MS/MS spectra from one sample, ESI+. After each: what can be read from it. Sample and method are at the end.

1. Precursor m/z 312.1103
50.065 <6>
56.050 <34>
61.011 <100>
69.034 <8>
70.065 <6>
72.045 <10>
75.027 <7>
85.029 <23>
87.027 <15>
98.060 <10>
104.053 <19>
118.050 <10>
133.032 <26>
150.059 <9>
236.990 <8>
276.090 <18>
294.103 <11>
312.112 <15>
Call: Likely formula C11H21NO7S ([M+H]+, ion C11H22NO7S+). Estimated probability 0.96. Observed at 7.2 min. Collision energy 53.
Peak formulas, by exact mass: 312.112 = precursor; 276.090 = C11H18NO5S+ (loss of 2 H2O); 150.059 = C5H12NO2S+; 133.032 = C5H9O2S+; 118.050 = C4H8NO3+; 104.053 = C4H10NS+; 98.060 = C5H8NO+; 87.027 = C4H7S+; 85.029 = C4H5O2+; 75.027 = C3H7S+; 72.045 = C3H6NO+; 70.065 = C4H8N+; 69.034 = C4H5O+; 61.011 = C2H5S+; 56.050 = C3H6N+

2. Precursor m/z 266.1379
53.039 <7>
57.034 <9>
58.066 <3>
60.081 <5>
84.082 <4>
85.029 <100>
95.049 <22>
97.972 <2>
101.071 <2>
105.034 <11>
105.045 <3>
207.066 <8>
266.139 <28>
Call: Composition C14H20NO4+; not identified further. Estimated probability 1.00. Observed at 7.3 min. Collision energy 53.
Peak formulas, by exact mass: 266.139 = precursor; 207.066 = C11H11O4+ (loss of C3H9N); 105.034 = C7H5O+; 95.049 = C6H7O+; 85.029 = C4H5O2+; 60.081 = C3H10N+; 57.034 = C3H5O+; 53.039 = C4H5+

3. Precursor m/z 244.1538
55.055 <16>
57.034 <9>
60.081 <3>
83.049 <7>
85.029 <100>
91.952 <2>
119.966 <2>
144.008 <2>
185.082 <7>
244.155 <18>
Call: [M]+ of CAR 5:1, C12H22NO4; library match, given at the level the spectrum supports. Class: acylcarnitine. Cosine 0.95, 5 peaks. Observed at 7.4 min. Collision energy 53.
Peak formulas, by exact mass: 244.155 = precursor; 85.029 = C4H5O2+; 83.049 = C5H7O+; 60.081 = C3H10N+; 57.034 = C3H5O+; 55.055 = C4H7+

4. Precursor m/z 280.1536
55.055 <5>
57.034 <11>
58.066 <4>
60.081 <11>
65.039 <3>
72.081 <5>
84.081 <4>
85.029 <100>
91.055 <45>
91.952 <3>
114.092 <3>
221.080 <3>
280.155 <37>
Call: Composition C15H22NO4+; not identified further. Likely class: Fatty Acyls. Estimated probability 1.00. Observed at 7.4 min. Collision energy 53.
Peak formulas, by exact mass: 280.155 = precursor; 91.055 = C7H7+; 85.029 = C4H5O2+; 72.081 = C4H10N+; 60.081 = C3H10N+; 57.034 = C3H5O+; 55.055 = C4H7+

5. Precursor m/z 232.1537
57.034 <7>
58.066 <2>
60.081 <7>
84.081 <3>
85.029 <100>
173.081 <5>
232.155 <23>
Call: [M]+ of CAR 4:0, C11H22NO4; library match, given at the level the spectrum supports. (acylcarnitine). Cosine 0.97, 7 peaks. Observed at 7.4 min. Collision energy 53.
Peak formulas, by exact mass: 232.155 = precursor; 173.081 = C8H13O4+ (loss of C3H9N); 85.029 = C4H5O2+; 84.081 = C5H10N+; 60.081 = C3H10N+; 58.066 = C3H8N+; 57.034 = C3H5O+

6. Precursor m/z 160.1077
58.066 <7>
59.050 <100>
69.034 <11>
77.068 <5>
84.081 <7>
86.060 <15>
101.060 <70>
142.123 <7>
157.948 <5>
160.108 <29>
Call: Likely formula C6H13N3O2 ([M+H]+, ion C6H14N3O2+). Likely class: Carboxylic acids and derivatives. Estimated probability 0.98. Observed at 7.5 min. Collision energy 53.
Peak formulas, by exact mass: 160.108 = precursor; 101.060 = C5H9O2+ (loss of CH5N3); 86.060 = C4H8NO+ (loss of C2H6N2O); 84.081 = C5H10N+ (loss of CH4N2O2); 69.034 = C4H5O+ (loss of C2H9N3O); 59.050 = C3H7O+; 58.066 = C3H8N+
Ranked candidates for C6H13N3O2 [M+H]+: Guanidinobutyric acid methyl ester, COC(=O)CCCNC(=N)N (0.49); not listed (0.51)

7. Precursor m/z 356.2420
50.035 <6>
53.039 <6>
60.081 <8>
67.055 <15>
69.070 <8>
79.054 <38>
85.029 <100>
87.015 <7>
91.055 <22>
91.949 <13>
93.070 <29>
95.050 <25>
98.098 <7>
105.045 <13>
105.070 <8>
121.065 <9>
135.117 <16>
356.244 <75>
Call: [M+H]+ of CAR 12:2;O, C19H33NO5 (rule-based lipid annotation). Observed at 7.5 min. Collision energy 53.
Peak formulas, by exact mass: 356.244 = precursor; 135.117 = C10H15+; 121.065 = C8H9O+; 105.070 = C8H9+; 95.050 = C6H7O+; 93.070 = C7H9+; 91.055 = C7H7+; 85.029 = C4H5O2+; 79.054 = C6H7+; 69.070 = C5H9+; 67.055 = C5H7+; 60.081 = C3H10N+; 53.039 = C4H5+

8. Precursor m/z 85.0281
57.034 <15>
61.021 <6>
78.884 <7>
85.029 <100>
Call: Composition C4H5O2+; not identified further. May be an in-source fragment. Estimated probability 0.92. Observed at 7.5 min. Collision energy 53.
Peak formulas, by exact mass: 85.029 = precursor; 57.034 = C3H5O+ (loss of CO)

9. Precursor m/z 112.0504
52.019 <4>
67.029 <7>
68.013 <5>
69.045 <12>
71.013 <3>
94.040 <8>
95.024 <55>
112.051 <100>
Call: Putatively Cytosine (C4H5N3O, [M+H]+): Nc1ccnc(=O)[nH]1. Belongs to Organoheterocyclic compounds > Diazines. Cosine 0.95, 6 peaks. Observed at 7.6 min. Collision energy 53.
Peak formulas, by exact mass: 112.051 = precursor; 95.024 = C4H3N2O+ (loss of NH3); 94.040 = C4H4N3+ (loss of H2O); 69.045 = C3H5N2+ (loss of HNCO); 68.013 = C3H2NO+ (loss of CH4N2); 67.029 = C3H3N2+ (loss of CH3NO); 52.019 = C3H2N+ (loss of CH4N2O)

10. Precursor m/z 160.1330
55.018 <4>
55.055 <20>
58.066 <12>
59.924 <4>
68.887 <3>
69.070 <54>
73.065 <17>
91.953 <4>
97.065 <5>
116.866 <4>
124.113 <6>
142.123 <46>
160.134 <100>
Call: Composition C8H18NO2+; not identified further. Likely class: Fatty Acyls. Estimated probability 1.00. Observed at 7.6 min. Collision energy 53.
Peak formulas, by exact mass: 160.134 = precursor; 142.123 = C8H16NO+ (loss of H2O); 124.113 = C8H14N+ (loss of 2 H2O); 97.065 = C6H9O+ (loss of C2H9NO); 73.065 = C4H9O+ (loss of C4H9NO); 69.070 = C5H9+ (loss of C3H9NO2); 58.066 = C3H8N+; 55.055 = C4H7+; 55.018 = C3H3O+

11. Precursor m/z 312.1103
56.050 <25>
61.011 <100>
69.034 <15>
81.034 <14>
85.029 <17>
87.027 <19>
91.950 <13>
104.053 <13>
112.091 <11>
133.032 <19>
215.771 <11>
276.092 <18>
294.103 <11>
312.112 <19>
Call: Likely formula C11H21NO7S ([M+H]+, ion C11H22NO7S+). Estimated probability 0.94. Observed at 7.6 min. Collision energy 53.
Peak formulas, by exact mass: 312.112 = precursor; 133.032 = C5H9O2S+; 104.053 = C4H10NS+; 87.027 = C4H7S+; 85.029 = C4H5O2+; 81.034 = C5H5O+; 69.034 = C4H5O+; 61.011 = C2H5S+; 56.050 = C3H6N+

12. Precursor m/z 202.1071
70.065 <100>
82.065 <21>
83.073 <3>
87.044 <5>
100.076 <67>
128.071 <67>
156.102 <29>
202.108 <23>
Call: Composition C9H16NO4+; not identified further. Likely class: Carboxylic acids and derivatives. Estimated probability 1.00. Observed at 7.7 min. Collision energy 53.
Peak formulas, by exact mass: 202.108 = precursor; 156.102 = C8H14NO2+ (loss of CH2O2); 128.071 = C6H10NO2+ (loss of C3H6O2); 100.076 = C5H10NO+; 87.044 = C4H7O2+; 82.065 = C5H8N+; 70.065 = C4H8N+

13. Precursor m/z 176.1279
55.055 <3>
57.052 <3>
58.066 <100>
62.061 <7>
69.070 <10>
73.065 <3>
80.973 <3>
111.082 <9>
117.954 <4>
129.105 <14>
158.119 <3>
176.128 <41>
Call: Composition C8H18NO3+; not identified further. Estimated probability 0.93. Observed at 7.7 min. Collision energy 53.
Peak formulas, by exact mass: 176.128 = precursor; 111.082 = C7H11O+ (loss of CH7NO2); 69.070 = C5H9+; 62.061 = C2H8NO+; 58.066 = C3H8N+
Ranked candidates for C8H17NO3 [M+H]+: C[N+](C)([O-])CCCCCC(=O)O (in silico) (0.15); 2-aminoethyl 6-hydroxyhexanoate, NCCOC(=O)CCCCCO (0.07); not listed (0.78)

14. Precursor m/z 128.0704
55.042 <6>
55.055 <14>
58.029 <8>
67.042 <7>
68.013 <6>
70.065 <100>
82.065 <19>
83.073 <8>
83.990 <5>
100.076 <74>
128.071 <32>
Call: Composition C6H10NO2+; not identified further. May be an in-source fragment. Estimated probability 0.99. Observed at 7.7 min. Collision energy 53.
Peak formulas, by exact mass: 128.071 = precursor; 100.076 = C5H10NO+ (loss of CO); 82.065 = C5H8N+ (loss of CH2O2); 70.065 = C4H8N+ (loss of C2H2O2); 68.013 = C3H2NO+ (loss of C3H8O); 58.029 = C2H4NO+ (loss of C4H6O); 55.055 = C4H7+ (loss of C2H3NO2)

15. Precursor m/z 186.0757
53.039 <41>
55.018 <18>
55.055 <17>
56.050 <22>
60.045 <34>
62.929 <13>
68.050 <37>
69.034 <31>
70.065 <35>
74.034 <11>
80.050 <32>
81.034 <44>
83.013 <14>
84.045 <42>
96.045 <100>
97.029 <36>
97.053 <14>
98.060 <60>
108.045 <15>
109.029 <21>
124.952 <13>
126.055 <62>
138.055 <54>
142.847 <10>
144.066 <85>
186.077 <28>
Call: Composition C8H12NO4+; not identified further. Estimated probability 1.00. Observed at 7.7 min. Collision energy 53.
Peak formulas, by exact mass: 186.077 = precursor; 144.066 = C6H10NO3+ (loss of C2H2O); 138.055 = C7H8NO2+ (loss of CH4O2); 126.055 = C6H8NO2+ (loss of C2H4O2); 109.029 = C6H5O2+ (loss of C2H7NO2); 108.045 = C6H6NO+ (loss of C2H6O3); 98.060 = C5H8NO+ (loss of C3H4O3); 97.029 = C5H5O2+ (loss of C3H7NO2); 96.045 = C5H6NO+ (loss of C3H6O3); 84.045 = C4H6NO+; 83.013 = C4H3O2+; 81.034 = C5H5O+; 80.050 = C5H6N+; 70.065 = C4H8N+; 69.034 = C4H5O+; 68.050 = C4H6N+; 60.045 = C2H6NO+; 56.050 = C3H6N+; 55.055 = C4H7+; 55.018 = C3H3O+; 53.039 = C4H5+

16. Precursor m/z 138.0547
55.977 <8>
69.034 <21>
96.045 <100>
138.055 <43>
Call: Composition C7H8NO2+; not identified further. Estimated probability 0.98. Observed at 7.7 min. Collision energy 53.
Peak formulas, by exact mass: 138.055 = precursor; 96.045 = C5H6NO+ (loss of C2H2O); 69.034 = C4H5O+ (loss of C3H3NO)

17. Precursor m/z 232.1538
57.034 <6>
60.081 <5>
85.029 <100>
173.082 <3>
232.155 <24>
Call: Composition C11H22NO4+; not identified further. Likely class: Fatty Acyls. Estimated probability 1.00. Observed at 7.8 min. Collision energy 53.
Peak formulas, by exact mass: 232.155 = precursor; 85.029 = C4H5O2+; 60.081 = C3H10N+; 57.034 = C3H5O+

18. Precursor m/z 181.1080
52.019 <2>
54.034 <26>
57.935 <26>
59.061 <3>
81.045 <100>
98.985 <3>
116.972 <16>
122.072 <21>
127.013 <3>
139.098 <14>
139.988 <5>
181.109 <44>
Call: Composition C8H13N4O+; not identified further. Likely class: Diazines. Estimated probability 0.99. Observed at 7.8 min. Collision energy 53.
Peak formulas, by exact mass: 181.109 = precursor; 139.098 = C6H11N4+ (loss of C2H2O); 122.072 = C6H8N3+ (loss of C2H5NO); 81.045 = C4H5N2+; 54.034 = C3H4N+

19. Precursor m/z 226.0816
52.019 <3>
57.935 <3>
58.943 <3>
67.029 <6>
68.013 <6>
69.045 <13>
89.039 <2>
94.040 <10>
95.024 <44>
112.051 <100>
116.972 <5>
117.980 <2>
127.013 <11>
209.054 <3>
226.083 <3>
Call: Composition C9H12N3O4+; not identified further. Likely class: Diazines. Estimated probability 1.00. Observed at 7.8 min. Collision energy 53.
Peak formulas, by exact mass: 226.083 = precursor; 112.051 = C4H6N3O+; 95.024 = C4H3N2O+; 94.040 = C4H4N3+; 69.045 = C3H5N2+; 68.013 = C3H2NO+; 67.029 = C3H3N2+
Ranked candidates for C9H11N3O4 [M+H]+: 3'-deoxy-3',4'-didehydro-cytidine, Nc1ccn(C2OC(CO)=CC2O)c(=O)n1 (0.16); Ancitabine, N=c1ccn2c(n1)OC1C(O)C(CO)OC12 (0.15); Nc1ccn(C2CC(O)C(C=O)O2)c(=O)n1 (0.11); not listed (0.58)

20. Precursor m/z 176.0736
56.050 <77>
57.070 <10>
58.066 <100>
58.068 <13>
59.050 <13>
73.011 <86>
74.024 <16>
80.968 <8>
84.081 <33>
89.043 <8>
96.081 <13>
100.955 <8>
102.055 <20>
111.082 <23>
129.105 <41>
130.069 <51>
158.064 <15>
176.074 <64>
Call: Composition C7H14NO2S+; not identified further. Likely class: Carboxylic acids and derivatives. Estimated probability 1.00. Observed at 7.8 min. Collision energy 53.
Peak formulas, by exact mass: 176.074 = precursor; 158.064 = C7H12NOS+ (loss of H2O); 130.069 = C6H12NS+ (loss of CH2O2); 111.082 = C7H11O+ (loss of H3NOS); 102.055 = C4H8NO2+ (loss of C3H6S); 96.081 = C6H10N+ (loss of CH4O2S); 89.043 = C4H9S+ (loss of C3H5NO2); 84.081 = C5H10N+ (loss of C2H4O2S); 74.024 = C2H4NO2+; 73.011 = C3H5S+; 59.050 = C3H7O+; 58.066 = C3H8N+; 57.070 = C4H9+; 56.050 = C3H6N+

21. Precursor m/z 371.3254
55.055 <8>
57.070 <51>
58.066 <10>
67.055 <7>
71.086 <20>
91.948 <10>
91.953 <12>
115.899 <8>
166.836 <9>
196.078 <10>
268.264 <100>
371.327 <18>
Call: Composition C21H43N2O3+; not identified further. Likely class: Carboxylic acids and derivatives. Estimated probability 1.00. Observed at 7.9 min. Collision energy 53.
Peak formulas, by exact mass: 371.327 = precursor; 268.264 = C17H34NO+; 71.086 = C5H11+; 67.055 = C5H7+; 58.066 = C3H8N+; 57.070 = C4H9+; 55.055 = C4H7+

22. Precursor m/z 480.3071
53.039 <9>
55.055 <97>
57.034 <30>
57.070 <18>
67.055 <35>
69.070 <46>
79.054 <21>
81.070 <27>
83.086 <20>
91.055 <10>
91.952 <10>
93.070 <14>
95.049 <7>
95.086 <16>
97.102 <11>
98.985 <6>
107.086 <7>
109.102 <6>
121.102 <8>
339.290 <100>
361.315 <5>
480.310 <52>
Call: Level 3: LPE 18:1 | C23H46NO7P | [M+H]+. Double-bond position and branching are not determined. Observed at 7.9 min. Collision energy 53.
Peak formulas, by exact mass: 480.310 = precursor; 339.290 = C21H39O3+; 121.102 = C9H13+; 109.102 = C8H13+; 107.086 = C8H11+; 98.985 = H4O4P+; 97.102 = C7H13+; 95.086 = C7H11+; 95.049 = C6H7O+; 93.070 = C7H9+; 91.055 = C7H7+; 83.086 = C6H11+; 81.070 = C6H9+; 79.054 = C6H7+; 69.070 = C5H9+; 67.055 = C5H7+; 57.070 = C4H9+; 57.034 = C3H5O+; 55.055 = C4H7+; 53.039 = C4H5+

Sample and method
Sample origin: Rattus norvegicus
MS platform: Thermo Q Exactive Orbitrap
Treatment: fluoxetine
Material: serum
Dose: 15 mg/kg/day
Time: 3 weeks treatment
Health: control (group housed)
Sample: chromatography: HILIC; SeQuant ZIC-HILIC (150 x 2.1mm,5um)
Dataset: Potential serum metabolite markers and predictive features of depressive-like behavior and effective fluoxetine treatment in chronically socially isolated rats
